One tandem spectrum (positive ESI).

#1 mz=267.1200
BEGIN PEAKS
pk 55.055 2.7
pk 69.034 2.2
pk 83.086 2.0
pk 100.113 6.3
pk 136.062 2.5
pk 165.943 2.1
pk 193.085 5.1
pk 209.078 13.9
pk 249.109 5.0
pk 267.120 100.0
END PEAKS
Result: Formula only (level 4): C10H14N6O3, [M+H]+. Energy setting: 27.5.
Peak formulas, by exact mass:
55.055: C4H7+
69.034: C4H5O+ loss of C6H10N6O2
83.086: C6H11+ loss of C4H4N6O3
136.062: C5H6N5+ loss of C5H9NO3
209.078: C7H9N6O2+ loss of C3H6O
249.109: C10H13N6O2+ loss of H2O
267.120: C10H15N6O3+ (precursor)

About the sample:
Organism listed for the study: Physcomitrium patens
Acquired on: Q Exactive
Dataset: Reference metabolome of Physcomitrium patens, several tissues, redundant spectra removed
